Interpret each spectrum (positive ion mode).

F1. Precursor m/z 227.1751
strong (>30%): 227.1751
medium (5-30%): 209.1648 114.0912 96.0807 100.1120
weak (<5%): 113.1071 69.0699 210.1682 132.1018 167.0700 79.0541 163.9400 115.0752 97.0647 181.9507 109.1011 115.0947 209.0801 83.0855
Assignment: Composition C12H23N2O2+; not identified further. Retention 0.9 min.
Annotated peaks: 69.0699 = C5H9+; 79.0541 = C6H7+; 96.0807 = C6H10N+; 100.1120 = C6H14N+; 113.1071 = C6H13N2+; 114.0912 = C6H12NO+; 132.1018 = C6H14NO2+ loss of C6H9N; 209.1648 = C12H21N2O+ loss of H2O; 227.1751 = precursor

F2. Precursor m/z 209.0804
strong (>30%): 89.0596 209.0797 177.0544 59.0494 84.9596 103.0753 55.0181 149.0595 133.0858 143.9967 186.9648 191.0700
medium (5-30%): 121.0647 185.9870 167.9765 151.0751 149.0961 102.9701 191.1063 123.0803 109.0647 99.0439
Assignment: Ion formula probably C11H13O4+. Retention 1.1 min.
Annotated peaks: 55.0181 = C3H3O+; 59.0494 = C3H7O+; 89.0596 = C4H9O2+; 99.0439 = C5H7O2+; 109.0647 = C7H9O+; 121.0647 = C8H9O+ loss of C3H4O3; 123.0803 = C8H11O+ loss of C3H2O3; 149.0595 = C9H9O2+ loss of C2H4O2; 151.0751 = C9H11O2+ loss of C2H2O2; 177.0544 = C10H9O3+ loss of CH4O; 191.0700 = C11H11O3+ loss of H2O; 209.0797 = precursor

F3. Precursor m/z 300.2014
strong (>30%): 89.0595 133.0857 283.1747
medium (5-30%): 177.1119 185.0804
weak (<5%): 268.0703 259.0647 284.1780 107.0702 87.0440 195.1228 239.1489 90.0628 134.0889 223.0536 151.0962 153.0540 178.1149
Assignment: Hexaethylene glycol, OCCOCCOCCOCCOCCOCCO; C12H26O7, [M+NH4]+. No standard was run. Likely class: Organooxygen compounds. Retention 1.2 min.
Ranked candidates for C12H26O7 [M+NH4]+: Hexaethylene glycol, OCCOCCOCCOCCOCCOCCO: 0.94; none of these: 0.06
Annotated peaks: 89.0595 = C4H9O2+; 133.0857 = C6H13O3+; 283.1747 = C12H27O7+ loss of NH3

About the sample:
Source given for the study: built environment
Mass spectrometer: Q Exactive
Study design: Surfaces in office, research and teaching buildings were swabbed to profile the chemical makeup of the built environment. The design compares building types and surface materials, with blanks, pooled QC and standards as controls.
Material: linoleum surface swab
Method: C18 positive ESI Q Exactive Plus
Setting: office building
Surface location: floor_addIfOfficeOrLab
Extract: 50% ethanol
Data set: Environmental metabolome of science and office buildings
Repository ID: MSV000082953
